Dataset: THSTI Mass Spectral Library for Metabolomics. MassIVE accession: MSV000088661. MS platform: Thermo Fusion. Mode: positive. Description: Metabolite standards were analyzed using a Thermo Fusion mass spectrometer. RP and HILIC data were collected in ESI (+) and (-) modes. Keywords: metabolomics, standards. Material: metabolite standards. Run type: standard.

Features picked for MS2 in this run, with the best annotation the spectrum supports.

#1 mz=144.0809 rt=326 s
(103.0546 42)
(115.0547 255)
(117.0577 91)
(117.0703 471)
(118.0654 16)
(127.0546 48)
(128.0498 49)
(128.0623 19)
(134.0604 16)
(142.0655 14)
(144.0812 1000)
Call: The ion is C10H10N+. Likely class: Indoles and derivatives.
Fragment ions: 103.0546 = C8H7+ loss of C2H3N; 115.0547 = C9H7+ loss of CH3N; 117.0577 = C8H7N+•; 117.0703 = C9H9+ loss of HCN; 127.0546 = C10H7+ loss of NH3; 128.0498 = C9H6N+ loss of CH4; 144.0812 = C10H10N+ precursor

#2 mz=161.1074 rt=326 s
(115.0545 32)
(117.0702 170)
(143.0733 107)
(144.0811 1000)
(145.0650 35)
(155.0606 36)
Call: Ion C10H13N2+, likely [M+H]+ of C10H12N2; structure open. Likely class: Indoles and derivatives.
Structure candidates for C10H12N2 [M+H]+, most likely first: Tryptamine, NCCc1c[nH]c2ccccc12, p=0.20; something else, p=0.80
Fragment ions: 117.0702 = C9H9+ loss of CH4N2; 143.0733 = C10H9N+•; 144.0811 = C10H10N+ loss of NH3

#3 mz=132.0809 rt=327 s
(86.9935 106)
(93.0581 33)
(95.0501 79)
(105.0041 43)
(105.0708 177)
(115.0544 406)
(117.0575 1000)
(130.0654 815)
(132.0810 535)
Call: The ion is C9H10N+.
Fragment ions: 105.0708 = C8H9+ loss of HCN; 115.0544 = C9H7+ loss of NH3; 117.0575 = C8H7N+•; 132.0810 = C9H10N+ precursor

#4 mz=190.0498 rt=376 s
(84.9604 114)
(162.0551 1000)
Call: Ion C10H8NO3+, likely [M+H]+ of C10H7NO3; structure open.
Structure candidates for C10H7NO3 [M+H]+, most likely first: Kynurenic acid, O=C(O)c1cc(=O)c2ccccc2[nH]1, p=0.49; (8-hydroxyquinolin-2-yl) formate, O=COc1ccc2cccc(O)c2n1, p=0.04; something else, p=0.47
Fragment ions: 162.0551 = C9H8NO2+ loss of CO

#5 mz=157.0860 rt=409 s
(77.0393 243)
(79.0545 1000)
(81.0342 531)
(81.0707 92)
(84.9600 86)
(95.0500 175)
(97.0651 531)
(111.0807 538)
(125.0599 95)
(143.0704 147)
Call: The ion is C8H13O3+.
Fragment ions: 77.0393 = C6H5+ loss of C2H8O3; 79.0545 = C6H7+ loss of C2H6O3; 81.0342 = C5H5O+ loss of C3H8O2; 81.0707 = C6H9+ loss of C2H4O3; 95.0500 = C6H7O+ loss of C2H6O2; 97.0651 = C6H9O+ loss of C2H4O2; 111.0807 = C7H11O+ loss of CH2O2; 125.0599 = C7H9O2+ loss of CH4O; 143.0704 = C7H11O3+ loss of CH2

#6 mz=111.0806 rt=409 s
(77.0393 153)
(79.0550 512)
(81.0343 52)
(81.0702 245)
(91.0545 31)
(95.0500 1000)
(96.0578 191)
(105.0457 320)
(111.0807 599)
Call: Ion C7H11O+, likely [M+H]+ of C7H10O; structure open.
Structure candidates for C7H10O [M+H]+, most likely first: 3-methoxycyclohexa-1,4-diene, COC1C=CCC=C1, p=0.12; 3-(methoxymethylidene)cyclopentene, COC=C1C=CCC1, p=0.05; 6-methoxyhex-2-en-4-yne, CC=CC#CCOC, p=0.05; 2,3,5-Trimethylfuran, Cc1cc(C)c(C)o1, p=0.04; something else, p=0.74
Fragment ions: 77.0393 = C6H5+ loss of CH6O; 79.0550 = C6H7+ loss of CH4O; 81.0343 = C5H5O+ loss of C2H6; 81.0702 = C6H9+ loss of CH2O; 95.0500 = C6H7O+ loss of CH4; 111.0807 = C7H11O+ precursor

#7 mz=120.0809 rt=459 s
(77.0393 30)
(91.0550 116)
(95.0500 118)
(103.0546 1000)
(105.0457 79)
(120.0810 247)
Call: The ion is C8H10N+.
Fragment ions: 91.0550 = C7H7+ loss of CH3N; 103.0546 = C8H7+ loss of NH3; 120.0810 = C8H10N+ precursor

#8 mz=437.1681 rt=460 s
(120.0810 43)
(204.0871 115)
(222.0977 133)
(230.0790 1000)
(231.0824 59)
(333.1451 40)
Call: The ion is C22H26N2NaO6+.
Fragment ions: 120.0810 = C8H10N+; 204.0871 = C8H14NO5+; 222.0977 = C8H16NO6+; 230.0790 = C11H13NNaO3+; 333.1451 = C17H21N2O5+

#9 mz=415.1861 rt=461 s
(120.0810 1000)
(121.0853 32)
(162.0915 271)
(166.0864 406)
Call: The ion is C22H27N2O6+. Likely class: Carboxylic acids and derivatives.
Structure candidates for C11H13NO3 [2M+H]+, most likely first: N-acetylphenylalanine, CC(=O)NC(Cc1ccccc1)C(=O)O, p=0.30; something else, p=0.70
Fragment ions: 120.0810 = C8H10N+; 162.0915 = C10H12NO+; 166.0864 = C9H12NO2+

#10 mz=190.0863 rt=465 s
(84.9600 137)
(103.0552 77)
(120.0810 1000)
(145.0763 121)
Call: Ion C11H12NO2+, likely [M+H]+ of C11H11NO2; structure open.
Fragment ions: 103.0552 = C8H7+ loss of C3H5NO2; 120.0810 = C8H10N+ loss of C3H2O2

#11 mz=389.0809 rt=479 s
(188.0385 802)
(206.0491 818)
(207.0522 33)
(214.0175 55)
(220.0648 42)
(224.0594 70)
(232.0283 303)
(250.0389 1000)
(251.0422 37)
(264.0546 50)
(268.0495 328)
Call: Unknown.

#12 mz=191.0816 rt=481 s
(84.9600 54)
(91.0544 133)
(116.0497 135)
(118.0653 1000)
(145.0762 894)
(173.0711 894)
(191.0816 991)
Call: Ion C10H11N2O2+, likely [M+H]+ of C10H10N2O2; structure open.
Structure candidates for C10H10N2O2 [M+H]+, most likely first: 6,7-dimethyl-1,4-dihydroquinoxaline-2,3-dione, Cc1cc2[nH]c(=O)c(=O)[nH]c2cc1C, p=0.13; something else, p=0.87
Fragment ions: 91.0544 = C7H7+; 116.0497 = C8H6N+ loss of C2H5NO2; 118.0653 = C8H8N+ loss of C2H3NO2; 145.0762 = C9H9N2+ loss of CH2O2; 173.0711 = C10H9N2O+ loss of H2O; 191.0816 = C10H11N2O2+ precursor

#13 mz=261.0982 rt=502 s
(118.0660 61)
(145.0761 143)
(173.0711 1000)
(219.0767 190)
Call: Ion formula probably C12H13N4O3+.
Structure candidates for C12H12N4O3 [M+H]+, most likely first: Cc1cc(N)c(N=C2NC(=O)NC(=O)C2=O)cc1C, p=0.11; Cc1cccc(N(C=O)c2c(O)nc(N)[nH]c2=O)c1, p=0.04; something else, p=0.85
Fragment ions: 118.0660 = C8H8N+; 145.0761 = C9H9N2+; 173.0711 = C10H9N2O+ loss of C2H4N2O2; 219.0767 = C11H11N2O3+ loss of CH2N2

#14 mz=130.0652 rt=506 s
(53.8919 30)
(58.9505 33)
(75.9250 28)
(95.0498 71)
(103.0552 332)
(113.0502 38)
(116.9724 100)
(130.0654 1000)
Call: The ion is C9H8N+.
Fragment ions: 103.0552 = C8H7+ loss of HCN; 130.0654 = C9H8N+ precursor

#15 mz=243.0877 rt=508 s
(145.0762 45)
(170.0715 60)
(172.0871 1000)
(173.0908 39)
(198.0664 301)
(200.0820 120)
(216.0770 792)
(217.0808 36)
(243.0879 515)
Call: C12H10N4O2, seen as [M+H]+. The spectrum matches lumichrome, n1c(O)nc(O)c2nc3cc(C)c(C)cc3nc12 (MSI level 2). No standard was run, so an isomer is possible. Belongs to Organoheterocyclic compounds / Pteridines and derivatives.
Fragment ions: 145.0762 = C9H9N2+ loss of C3H2N2O2; 170.0715 = C10H8N3+ loss of C2H3NO2; 172.0871 = C10H10N3+ loss of C2HNO2; 198.0664 = C11H8N3O+ loss of CH3NO; 200.0820 = C11H10N3O+ loss of HNCO; 216.0770 = C11H10N3O2+ loss of HCN; 243.0879 = C12H11N4O2+ precursor

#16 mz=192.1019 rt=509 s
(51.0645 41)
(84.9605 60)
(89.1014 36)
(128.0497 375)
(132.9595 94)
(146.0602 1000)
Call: The ion is C11H14NO2+.
Fragment ions: 128.0497 = C9H6N+ loss of C2H8O2; 146.0602 = C9H8NO+ loss of C2H6O

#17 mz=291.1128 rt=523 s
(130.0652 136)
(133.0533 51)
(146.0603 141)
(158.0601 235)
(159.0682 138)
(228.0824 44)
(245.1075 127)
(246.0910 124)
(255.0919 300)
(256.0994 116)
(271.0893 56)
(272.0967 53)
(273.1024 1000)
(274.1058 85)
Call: Ion C18H15N2O2+, likely [M+H]+ of C18H14N2O2; structure open.
Fragment ions: 130.0652 = C9H8N+; 146.0603 = C9H8NO+; 158.0601 = C10H8NO+; 159.0682 = C10H9NO+•; 245.1075 = C17H13N2+ loss of CH2O2; 246.0910 = C17H12NO+ loss of CH3NO; 255.0919 = C18H11N2+ loss of 2 H2O; 256.0994 = C18H12N2+•; 273.1024 = C18H13N2O+ loss of H2O

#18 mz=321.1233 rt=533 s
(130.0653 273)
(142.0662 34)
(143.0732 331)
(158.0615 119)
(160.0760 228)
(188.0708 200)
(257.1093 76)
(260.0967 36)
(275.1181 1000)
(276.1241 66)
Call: Ion C19H17N2O3+, likely [M+H]+ of C19H16N2O3; structure open. Likely class: Indoles and derivatives.
Fragment ions: 130.0653 = C9H8N+; 143.0732 = C10H9N+•; 160.0760 = C10H10NO+; 188.0708 = C11H10NO2+; 275.1181 = C18H15N2O+ loss of CH2O2

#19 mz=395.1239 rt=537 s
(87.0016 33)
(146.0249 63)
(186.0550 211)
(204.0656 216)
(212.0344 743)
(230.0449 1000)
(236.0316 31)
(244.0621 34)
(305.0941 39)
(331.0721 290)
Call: Ion C21H19N2O6+, likely [M+H]+ of C21H18N2O6; structure open. Likely class: Benzene and substituted derivatives.
Fragment ions: 186.0550 = C11H8NO2+; 204.0656 = C11H10NO3+; 230.0449 = C12H8NO4+; 331.0721 = C19H11N2O4+ loss of C2H8O2

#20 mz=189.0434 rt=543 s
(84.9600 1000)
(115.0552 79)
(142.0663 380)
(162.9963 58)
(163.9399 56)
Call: Unassigned.

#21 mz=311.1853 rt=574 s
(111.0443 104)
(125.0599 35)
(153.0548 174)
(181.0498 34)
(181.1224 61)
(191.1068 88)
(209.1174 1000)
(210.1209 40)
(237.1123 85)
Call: Ion C17H27O5+, likely [M+H]+ of C17H26O5; structure open.
Fragment ions: 111.0443 = C6H7O2+; 153.0548 = C8H9O3+; 181.1224 = C11H17O2+; 191.1068 = C12H15O2+; 209.1174 = C12H17O3+; 237.1123 = C13H17O4+ loss of C4H10O
